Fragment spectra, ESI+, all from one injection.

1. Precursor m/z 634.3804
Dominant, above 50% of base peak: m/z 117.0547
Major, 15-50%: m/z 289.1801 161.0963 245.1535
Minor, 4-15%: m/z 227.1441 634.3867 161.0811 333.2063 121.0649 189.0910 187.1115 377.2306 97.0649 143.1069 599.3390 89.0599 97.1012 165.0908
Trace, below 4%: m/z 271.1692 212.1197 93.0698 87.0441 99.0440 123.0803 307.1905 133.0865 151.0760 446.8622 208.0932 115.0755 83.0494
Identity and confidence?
Ion C31H56NO12+, likely [M+NH4]+ of C31H52O12; structure open. (p = 0.93). RT 9.2 min.
Fragment ions: 89.0599 C4H9O2+; 97.0649 C6H9O+; 97.1012 C7H13+; 117.0547 C5H9O3+; 121.0649 C8H9O+; 143.1069 C8H15O2+; 161.0811 C7H13O4+; 161.0963 C11H13O+; 165.0908 C10H13O2+; 187.1115 C13H15O+; 189.0910 C12H13O2+; 227.1441 C16H19O+; 245.1535 C16H21O2+; 289.1801 C18H25O3+; 333.2063 C20H29O4+; 634.3867 precursor

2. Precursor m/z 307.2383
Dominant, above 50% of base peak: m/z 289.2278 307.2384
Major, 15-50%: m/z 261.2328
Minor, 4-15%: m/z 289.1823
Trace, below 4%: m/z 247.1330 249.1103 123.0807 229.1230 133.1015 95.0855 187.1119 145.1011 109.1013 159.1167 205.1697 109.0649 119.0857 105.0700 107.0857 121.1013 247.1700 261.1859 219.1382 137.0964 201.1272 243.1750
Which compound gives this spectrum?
Ion C18H31N2O2+, likely [M+H]+ of C18H30N2O2; structure open. (p = 0.71). RT 9.0 min.
Fragment ions: 261.2328 C17H29N2+; 289.2278 C18H29N2O+; 307.2384 precursor

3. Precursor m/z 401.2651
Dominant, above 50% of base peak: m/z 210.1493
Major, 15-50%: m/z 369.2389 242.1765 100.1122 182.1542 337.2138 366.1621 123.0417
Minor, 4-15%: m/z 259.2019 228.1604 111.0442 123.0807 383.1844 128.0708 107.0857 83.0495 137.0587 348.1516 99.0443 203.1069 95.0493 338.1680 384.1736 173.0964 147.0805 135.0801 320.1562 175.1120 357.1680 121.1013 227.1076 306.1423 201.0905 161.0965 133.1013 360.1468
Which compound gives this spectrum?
Ion C20H37N2O6+, likely [M+H]+ of C20H36N2O6; structure open. Class: Fatty Acyls. (p = 0.92). RT 6.4 min.
Fragment ions: 83.0495 C5H7O+; 95.0493 C6H7O+; 99.0443 C5H7O2+; 100.1122 C6H14N+; 107.0857 C8H11+; 111.0442 C6H7O2+; 121.1013 C9H13+; 128.0708 C6H10NO2+; 133.1013 C10H13+; 135.0801 C9H11O+; 147.0805 C10H11O+; 161.0965 C11H13O+; 173.0964 C12H13O+; 175.1120 C12H15O+; 182.1542 C11H20NO+; 201.0905 C13H13O2+; 203.1069 C13H15O2+; 210.1493 C12H20NO2+; 228.1604 C12H22NO3+; 259.2019 C13H27N2O3+; 369.2389 C19H33N2O5+

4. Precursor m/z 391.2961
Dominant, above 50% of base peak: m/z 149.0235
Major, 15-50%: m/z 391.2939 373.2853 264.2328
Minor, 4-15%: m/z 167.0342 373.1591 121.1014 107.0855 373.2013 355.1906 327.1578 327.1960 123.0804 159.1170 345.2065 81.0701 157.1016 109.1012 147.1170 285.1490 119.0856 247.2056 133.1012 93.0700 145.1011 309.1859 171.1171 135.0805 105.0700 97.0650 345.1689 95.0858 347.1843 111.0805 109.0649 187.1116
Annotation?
Composition C23H39N2O3+; not identified further. (p = 0.91). RT 7.8 min.
Fragment ions: 81.0701 C6H9+; 93.0700 C7H9+; 95.0858 C7H11+; 97.0650 C6H9O+; 105.0700 C8H9+; 107.0855 C8H11+; 109.0649 C7H9O+; 109.1012 C8H13+; 111.0805 C7H11O+; 119.0856 C9H11+; 121.1014 C9H13+; 133.1012 C10H13+; 135.0805 C9H11O+; 145.1011 C11H13+; 147.1170 C11H15+; 149.0235 C8H5O3+; 157.1016 C12H13+; 159.1170 C12H15+; 171.1171 C13H15+; 187.1116 C13H15O+; 247.2056 C17H27O+; 264.2328 C17H30NO+; 373.2853 C23H37N2O2+; 391.2939 precursor

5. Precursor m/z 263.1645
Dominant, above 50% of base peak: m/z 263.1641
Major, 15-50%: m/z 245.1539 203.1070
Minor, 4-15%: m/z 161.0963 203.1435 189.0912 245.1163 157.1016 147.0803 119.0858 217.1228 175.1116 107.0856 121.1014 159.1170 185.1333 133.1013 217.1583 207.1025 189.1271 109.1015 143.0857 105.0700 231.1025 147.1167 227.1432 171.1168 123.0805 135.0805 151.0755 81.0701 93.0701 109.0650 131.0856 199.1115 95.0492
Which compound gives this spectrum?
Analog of parthenolide (C=C1C(=O)OC2C1CCC(C)=CCCC1(C)OC21); mass difference +14.0157, +CH2. Likely C16H22O3, observed as [M+H]+. The scaffold is a hypothesis. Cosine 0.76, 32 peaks. RT 8.2 min.
Fragment ions: 81.0701 C6H9+; 93.0701 C7H9+; 105.0700 C8H9+; 107.0856 C8H11+; 109.0650 C7H9O+; 109.1015 C8H13+; 119.0858 C9H11+; 121.1014 C9H13+; 131.0856 C10H11+; 133.1013 C10H13+; 135.0805 C9H11O+; 143.0857 C11H11+; 147.0803 C10H11O+; 147.1167 C11H15+; 151.0755 C9H11O2+; 157.1016 C12H13+; 159.1170 C12H15+; 161.0963 C11H13O+; 171.1168 C13H15+; 175.1116 C12H15O+; 185.1333 C14H17+; 189.0912 C12H13O2+; 189.1271 C13H17O+; 203.1070 C13H15O2+; 203.1435 C14H19O+; 217.1228 C14H17O2+; 217.1583 C15H21O+; 227.1432 C16H19O+; 245.1539 C16H21O2+; 263.1641 precursor

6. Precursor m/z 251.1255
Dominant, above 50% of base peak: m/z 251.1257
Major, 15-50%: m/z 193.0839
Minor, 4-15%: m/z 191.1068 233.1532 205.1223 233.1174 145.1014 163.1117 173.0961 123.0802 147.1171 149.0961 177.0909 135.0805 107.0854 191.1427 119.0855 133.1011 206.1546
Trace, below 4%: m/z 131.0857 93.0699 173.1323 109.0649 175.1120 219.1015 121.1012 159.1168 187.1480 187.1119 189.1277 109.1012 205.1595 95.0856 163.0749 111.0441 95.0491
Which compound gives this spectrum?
Ion C12H20NaO4+, likely [M+Na]+ of C12H20O4; structure open. (p = 0.90). RT 8.0 min.
Fragment ions: 93.0699 C7H9+; 95.0491 C6H7O+; 95.0856 C7H11+; 107.0854 C8H11+; 109.0649 C7H9O+; 109.1012 C8H13+; 111.0441 C6H7O2+; 119.0855 C9H11+; 121.1012 C9H13+; 131.0857 C10H11+; 133.1011 C10H13+; 135.0805 C9H11O+; 145.1014 C11H13+; 147.1171 C11H15+; 149.0961 C10H13O+; 159.1168 C12H15+; 163.0749 C10H11O2+; 163.1117 C11H15O+; 173.0961 C12H13O+; 175.1120 C12H15O+; 177.0909 C11H13O2+; 191.1068 C12H15O2+; 193.0839 C9H14NaO3+; 251.1257 precursor

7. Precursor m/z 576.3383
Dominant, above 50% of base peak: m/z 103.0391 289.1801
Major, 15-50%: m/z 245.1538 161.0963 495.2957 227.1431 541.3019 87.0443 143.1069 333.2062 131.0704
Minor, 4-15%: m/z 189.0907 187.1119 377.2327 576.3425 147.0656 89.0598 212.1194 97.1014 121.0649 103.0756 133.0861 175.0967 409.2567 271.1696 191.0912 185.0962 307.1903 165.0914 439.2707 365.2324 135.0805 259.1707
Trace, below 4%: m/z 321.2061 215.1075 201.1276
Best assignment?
Ion C28H50NO11+, likely [M+NH4]+ of C28H46O11; structure open. Class: Benzene and substituted derivatives. (p = 0.98). RT 8.4 min.
Fragment ions: 87.0443 C4H7O2+; 89.0598 C4H9O2+; 97.1014 C7H13+; 103.0391 C4H7O3+; 103.0756 C5H11O2+; 121.0649 C8H9O+; 131.0704 C6H11O3+; 133.0861 C6H13O3+; 135.0805 C9H11O+; 143.1069 C8H15O2+; 147.0656 C6H11O4+; 161.0963 C11H13O+; 165.0914 C10H13O2+; 175.0967 C8H15O4+; 185.0962 C13H13O+; 187.1119 C13H15O+; 189.0907 C12H13O2+; 191.0912 C8H15O5+; 227.1431 C16H19O+; 245.1538 C16H21O2+; 271.1696 C18H23O2+; 289.1801 C18H25O3+; 307.1903 C18H27O4+; 365.2324 C21H33O5+; 439.2707 C24H39O7+; 495.2957 C27H43O8+; 541.3019 C28H45O10+; 576.3425 precursor

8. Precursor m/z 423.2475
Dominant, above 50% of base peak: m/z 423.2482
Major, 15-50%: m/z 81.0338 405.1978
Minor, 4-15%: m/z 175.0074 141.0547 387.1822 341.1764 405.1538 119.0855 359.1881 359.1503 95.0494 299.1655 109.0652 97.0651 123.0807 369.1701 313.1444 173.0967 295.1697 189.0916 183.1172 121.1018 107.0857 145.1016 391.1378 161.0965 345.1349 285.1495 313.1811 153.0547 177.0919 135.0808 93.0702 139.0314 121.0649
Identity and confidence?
Ion C20H36N2NaO6+, likely [M+Na]+ of C20H36N2O6; structure open. This ion alone may not settle the call. (p = 0.90). RT 6.4 min.
Fragment ions: 81.0338 C5H5O+; 93.0702 C7H9+; 95.0494 C6H7O+; 97.0651 C6H9O+; 107.0857 C8H11+; 109.0652 C7H9O+; 119.0855 C9H11+; 121.0649 C8H9O+; 121.1018 C9H13+; 135.0808 C9H11O+; 141.0547 C7H9O3+; 145.1016 C11H13+; 153.0547 C8H9O3+; 161.0965 C11H13O+; 173.0967 C12H13O+; 177.0919 C11H13O2+; 183.1172 C14H15+; 189.0916 C12H13O2+; 285.1495 C18H21O3+; 299.1655 C19H23O3+; 423.2482 precursor

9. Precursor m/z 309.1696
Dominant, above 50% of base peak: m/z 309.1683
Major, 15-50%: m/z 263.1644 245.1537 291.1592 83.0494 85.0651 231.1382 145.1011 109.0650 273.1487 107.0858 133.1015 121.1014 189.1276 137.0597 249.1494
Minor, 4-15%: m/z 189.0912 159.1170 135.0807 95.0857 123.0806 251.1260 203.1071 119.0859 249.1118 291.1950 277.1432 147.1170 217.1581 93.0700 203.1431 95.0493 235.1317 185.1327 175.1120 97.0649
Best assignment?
Composition C17H25O5+; not identified further. (p = 0.99). RT 7.6 min.
Fragment ions: 83.0494 C5H7O+; 85.0651 C5H9O+; 93.0700 C7H9+; 95.0493 C6H7O+; 95.0857 C7H11+; 97.0649 C6H9O+; 107.0858 C8H11+; 109.0650 C7H9O+; 119.0859 C9H11+; 121.1014 C9H13+; 133.1015 C10H13+; 135.0807 C9H11O+; 137.0597 C8H9O2+; 145.1011 C11H13+; 147.1170 C11H15+; 159.1170 C12H15+; 175.1120 C12H15O+; 185.1327 C14H17+; 189.0912 C12H13O2+; 189.1276 C13H17O+; 203.1071 C13H15O2+; 203.1431 C14H19O+; 217.1581 C15H21O+; 231.1382 C15H19O2+; 245.1537 C16H21O2+; 249.1118 C14H17O4+; 249.1494 C15H21O3+; 263.1644 C16H23O3+; 273.1487 C17H21O3+; 277.1432 C16H21O4+; 291.1592 C17H23O4+; 309.1683 precursor

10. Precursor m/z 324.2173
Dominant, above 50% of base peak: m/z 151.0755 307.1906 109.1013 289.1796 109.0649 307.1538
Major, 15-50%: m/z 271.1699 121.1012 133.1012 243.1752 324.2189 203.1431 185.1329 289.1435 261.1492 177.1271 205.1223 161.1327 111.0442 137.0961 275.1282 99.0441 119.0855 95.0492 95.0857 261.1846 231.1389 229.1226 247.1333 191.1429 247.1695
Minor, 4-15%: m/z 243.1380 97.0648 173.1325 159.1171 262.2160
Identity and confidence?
Composition C18H30NO4+; not identified further. (p = 1.00). RT 7.9 min.
Fragment ions: 95.0492 C6H7O+; 95.0857 C7H11+; 97.0648 C6H9O+; 99.0441 C5H7O2+; 109.0649 C7H9O+; 109.1013 C8H13+; 111.0442 C6H7O2+; 119.0855 C9H11+; 121.1012 C9H13+; 133.1012 C10H13+; 137.0961 C9H13O+; 151.0755 C9H11O2+; 159.1171 C12H15+; 161.1327 C12H17+; 173.1325 C13H17+; 177.1271 C12H17O+; 191.1429 C13H19O+; 203.1431 C14H19O+; 205.1223 C13H17O2+; 229.1226 C15H17O2+; 231.1389 C15H19O2+; 243.1380 C16H19O2+; 243.1752 C17H23O+; 247.1333 C15H19O3+; 247.1695 C16H23O2+; 261.1492 C16H21O3+; 261.1846 C17H25O2+; 262.2160 C17H28NO+; 271.1699 C18H23O2+; 289.1796 C18H25O3+; 307.1906 C18H27O4+; 324.2189 precursor

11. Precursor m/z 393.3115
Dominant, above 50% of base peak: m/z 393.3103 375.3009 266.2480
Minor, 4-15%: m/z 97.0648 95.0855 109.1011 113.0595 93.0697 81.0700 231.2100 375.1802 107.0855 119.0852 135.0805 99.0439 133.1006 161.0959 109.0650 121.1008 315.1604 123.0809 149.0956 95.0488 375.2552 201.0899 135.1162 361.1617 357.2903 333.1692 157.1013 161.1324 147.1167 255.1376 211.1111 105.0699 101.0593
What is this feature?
Composition C23H41N2O3+; not identified further. (p = 0.97). RT 8.6 min.
Fragment ions: 81.0700 C6H9+; 93.0697 C7H9+; 95.0488 C6H7O+; 95.0855 C7H11+; 97.0648 C6H9O+; 99.0439 C5H7O2+; 101.0593 C5H9O2+; 105.0699 C8H9+; 107.0855 C8H11+; 109.0650 C7H9O+; 109.1011 C8H13+; 113.0595 C6H9O2+; 119.0852 C9H11+; 121.1008 C9H13+; 133.1006 C10H13+; 135.0805 C9H11O+; 135.1162 C10H15+; 147.1167 C11H15+; 149.0956 C10H13O+; 157.1013 C12H13+; 161.0959 C11H13O+; 161.1324 C12H17+; 211.1111 C15H15O+; 231.2100 C17H27+; 266.2480 C17H32NO+; 357.2903 C23H37N2O+; 375.3009 C23H39N2O2+; 393.3103 precursor

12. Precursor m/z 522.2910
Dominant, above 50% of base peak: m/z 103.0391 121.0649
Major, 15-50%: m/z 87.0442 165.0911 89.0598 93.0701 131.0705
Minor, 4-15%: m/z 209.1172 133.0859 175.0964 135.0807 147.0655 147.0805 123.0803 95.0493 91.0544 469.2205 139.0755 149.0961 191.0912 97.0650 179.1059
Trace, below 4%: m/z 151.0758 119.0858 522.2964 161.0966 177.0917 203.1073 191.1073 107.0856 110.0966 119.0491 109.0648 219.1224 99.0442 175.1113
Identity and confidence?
Ion C24H44NO11+, likely [M+NH4]+ of C24H40O11; structure open. Class: Phenol ethers. (p = 0.99). RT 7.2 min.
Fragment ions: 87.0442 C4H7O2+; 89.0598 C4H9O2+; 91.0544 C7H7+; 93.0701 C7H9+; 95.0493 C6H7O+; 97.0650 C6H9O+; 103.0391 C4H7O3+; 121.0649 C8H9O+; 131.0705 C6H11O3+; 133.0859 C6H13O3+; 135.0807 C9H11O+; 139.0755 C8H11O2+; 147.0655 C6H11O4+; 147.0805 C10H11O+; 149.0961 C10H13O+; 165.0911 C10H13O2+; 175.0964 C8H15O4+; 179.1059 C11H15O2+; 191.0912 C8H15O5+; 209.1172 C12H17O3+; 522.2964 precursor
Chance of each structure for C24H40O11 [M+NH4]+: O=C(O)COCCOCCOCCOCCOCCOCCOCCOCCOc1ccccc1 27%; something else 73%

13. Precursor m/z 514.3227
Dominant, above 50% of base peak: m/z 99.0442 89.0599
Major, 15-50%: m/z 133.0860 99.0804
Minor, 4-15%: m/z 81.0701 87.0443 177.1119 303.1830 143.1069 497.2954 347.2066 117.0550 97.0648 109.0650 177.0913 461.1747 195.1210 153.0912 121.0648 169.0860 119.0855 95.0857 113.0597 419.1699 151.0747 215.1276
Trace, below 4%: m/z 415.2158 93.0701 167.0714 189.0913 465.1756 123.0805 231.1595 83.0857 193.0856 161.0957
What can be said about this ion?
Ion C23H48NO11+, likely [M+NH4]+ of C23H44O11; structure open. (p = 0.93). RT 6.5 min.
Fragment ions: 81.0701 C6H9+; 87.0443 C4H7O2+; 89.0599 C4H9O2+; 95.0857 C7H11+; 97.0648 C6H9O+; 99.0442 C5H7O2+; 99.0804 C6H11O+; 109.0650 C7H9O+; 113.0597 C6H9O2+; 117.0550 C5H9O3+; 119.0855 C9H11+; 121.0648 C8H9O+; 133.0860 C6H13O3+; 143.1069 C8H15O2+; 151.0747 C9H11O2+; 153.0912 C9H13O2+; 169.0860 C9H13O3+; 177.0913 C11H13O2+; 177.1119 C8H17O4+; 215.1276 C11H19O4+; 497.2954 C23H45O11+

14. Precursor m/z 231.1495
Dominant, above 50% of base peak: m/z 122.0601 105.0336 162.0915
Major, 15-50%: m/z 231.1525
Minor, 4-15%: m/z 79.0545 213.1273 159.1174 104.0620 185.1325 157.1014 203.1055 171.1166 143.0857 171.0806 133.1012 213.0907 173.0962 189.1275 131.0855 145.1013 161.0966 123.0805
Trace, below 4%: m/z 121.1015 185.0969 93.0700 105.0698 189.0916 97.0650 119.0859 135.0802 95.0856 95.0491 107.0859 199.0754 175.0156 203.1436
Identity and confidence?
Ion C14H19N2O+, likely [M+H]+ of C14H18N2O; structure open. Class: Benzene and substituted derivatives. (p = 0.94). RT 7.7 min.
Fragment ions: 79.0545 C6H7+; 105.0336 C7H5O+; 122.0601 C7H8NO+; 131.0855 C10H11+; 133.1012 C10H13+; 143.0857 C11H11+; 145.1013 C11H13+; 157.1014 C12H13+; 159.1174 C12H15+; 161.0966 C11H13O+; 162.0915 C10H12NO+; 171.0806 C12H11O+; 171.1166 C13H15+; 173.0962 C12H13O+; 189.1275 C13H17O+

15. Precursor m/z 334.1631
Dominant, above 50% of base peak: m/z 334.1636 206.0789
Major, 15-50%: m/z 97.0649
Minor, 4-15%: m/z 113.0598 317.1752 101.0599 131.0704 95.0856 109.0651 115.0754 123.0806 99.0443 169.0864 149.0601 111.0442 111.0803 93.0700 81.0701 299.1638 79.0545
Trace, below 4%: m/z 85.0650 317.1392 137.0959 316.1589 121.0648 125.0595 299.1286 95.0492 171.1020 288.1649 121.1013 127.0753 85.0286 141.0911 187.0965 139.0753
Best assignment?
Composition C16H25NNaO5+; not identified further. This ion alone may not settle the call. (p = 0.92). RT 7.1 min.
Fragment ions: 79.0545 C6H7+; 81.0701 C6H9+; 85.0650 C5H9O+; 93.0700 C7H9+; 95.0856 C7H11+; 97.0649 C6H9O+; 99.0443 C5H7O2+; 101.0599 C5H9O2+; 109.0651 C7H9O+; 111.0442 C6H7O2+; 111.0803 C7H11O+; 113.0598 C6H9O2+; 115.0754 C6H11O2+; 121.0648 C8H9O+; 125.0595 C7H9O2+; 131.0704 C6H11O3+; 137.0959 C9H13O+; 149.0601 C9H9O2+; 169.0864 C9H13O3+; 206.0789 C9H13NNaO3+; 334.1636 precursor

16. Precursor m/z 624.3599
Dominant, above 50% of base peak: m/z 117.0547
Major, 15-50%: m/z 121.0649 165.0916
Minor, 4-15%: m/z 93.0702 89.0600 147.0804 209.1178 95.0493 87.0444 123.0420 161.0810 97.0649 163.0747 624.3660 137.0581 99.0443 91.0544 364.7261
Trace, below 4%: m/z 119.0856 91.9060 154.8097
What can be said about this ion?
Ion C29H54NO13+, likely [M+NH4]+ of C29H50O13; structure open. (p = 0.95). RT 8.1 min.
Fragment ions: 87.0444 C4H7O2+; 89.0600 C4H9O2+; 91.0544 C7H7+; 93.0702 C7H9+; 95.0493 C6H7O+; 97.0649 C6H9O+; 99.0443 C5H7O2+; 117.0547 C5H9O3+; 121.0649 C8H9O+; 147.0804 C10H11O+; 161.0810 C7H13O4+; 163.0747 C10H11O2+; 165.0916 C10H13O2+; 209.1178 C12H17O3+; 624.3660 precursor
Chance of each structure for C29H50O13 [M+NH4]+: COC(=O)COCCOCCOCCOCCOCCOCCOCCOCCOCCOCCOc1ccccc1 47%; O=C(O)CCOCCOCCOCCOCCOCCOCCOCCOCCOCCOCCOc1ccccc1 12%; something else 41%

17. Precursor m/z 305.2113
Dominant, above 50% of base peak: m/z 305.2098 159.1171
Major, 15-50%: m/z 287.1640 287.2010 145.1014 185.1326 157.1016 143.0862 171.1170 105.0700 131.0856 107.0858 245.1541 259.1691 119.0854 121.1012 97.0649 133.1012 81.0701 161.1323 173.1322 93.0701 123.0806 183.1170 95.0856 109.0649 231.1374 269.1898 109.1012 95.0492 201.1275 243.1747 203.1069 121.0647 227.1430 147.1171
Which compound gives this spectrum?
Composition C19H29O3+; not identified further. (p = 1.00). RT 9.3 min.
Fragment ions: 81.0701 C6H9+; 93.0701 C7H9+; 95.0492 C6H7O+; 95.0856 C7H11+; 97.0649 C6H9O+; 105.0700 C8H9+; 107.0858 C8H11+; 109.0649 C7H9O+; 109.1012 C8H13+; 119.0854 C9H11+; 121.0647 C8H9O+; 121.1012 C9H13+; 131.0856 C10H11+; 133.1012 C10H13+; 143.0862 C11H11+; 145.1014 C11H13+; 147.1171 C11H15+; 157.1016 C12H13+; 159.1171 C12H15+; 161.1323 C12H17+; 171.1170 C13H15+; 173.1322 C13H17+; 185.1326 C14H17+; 201.1275 C14H17O+; 203.1069 C13H15O2+; 227.1430 C16H19O+; 231.1374 C15H19O2+; 243.1747 C17H23O+; 245.1541 C16H21O2+; 259.1691 C17H23O2+; 269.1898 C19H25O+; 287.2010 C19H27O2+; 305.2098 precursor

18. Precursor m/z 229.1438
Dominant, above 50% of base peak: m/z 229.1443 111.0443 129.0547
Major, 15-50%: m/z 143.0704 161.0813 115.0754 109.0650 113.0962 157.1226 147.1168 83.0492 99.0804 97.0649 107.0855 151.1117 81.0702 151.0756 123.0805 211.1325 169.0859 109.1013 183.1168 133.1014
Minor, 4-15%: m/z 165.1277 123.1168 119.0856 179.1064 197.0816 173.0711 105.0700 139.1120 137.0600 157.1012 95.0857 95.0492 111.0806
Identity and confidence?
Ion C12H21O4+, likely [M+H]+ of C12H20O4; structure open. (p = 0.83). RT 6.9 min.
Fragment ions: 81.0702 C6H9+; 83.0492 C5H7O+; 95.0492 C6H7O+; 95.0857 C7H11+; 97.0649 C6H9O+; 99.0804 C6H11O+; 105.0700 C8H9+; 107.0855 C8H11+; 109.0650 C7H9O+; 109.1013 C8H13+; 111.0443 C6H7O2+; 111.0806 C7H11O+; 113.0962 C7H13O+; 115.0754 C6H11O2+; 119.0856 C9H11+; 123.1168 C9H15+; 129.0547 C6H9O3+; 133.1014 C10H13+; 139.1120 C9H15O+; 143.0704 C7H11O3+; 147.1168 C11H15+; 151.0756 C9H11O2+; 151.1117 C10H15O+; 157.1012 C12H13+; 157.1226 C9H17O2+; 161.0813 C7H13O4+; 165.1277 C11H17O+; 169.0859 C9H13O3+; 179.1064 C11H15O2+; 211.1325 C12H19O3+; 229.1443 precursor

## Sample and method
Source given for the study: environmental samples
Instrument: Q Exactive
Study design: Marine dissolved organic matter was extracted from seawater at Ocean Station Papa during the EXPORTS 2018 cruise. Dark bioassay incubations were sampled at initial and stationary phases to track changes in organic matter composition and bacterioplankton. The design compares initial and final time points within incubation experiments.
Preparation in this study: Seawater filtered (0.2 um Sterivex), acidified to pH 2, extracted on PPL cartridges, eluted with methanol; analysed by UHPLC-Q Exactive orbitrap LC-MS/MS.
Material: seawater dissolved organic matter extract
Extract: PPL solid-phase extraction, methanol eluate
Setting: dark incubation experiment
Project: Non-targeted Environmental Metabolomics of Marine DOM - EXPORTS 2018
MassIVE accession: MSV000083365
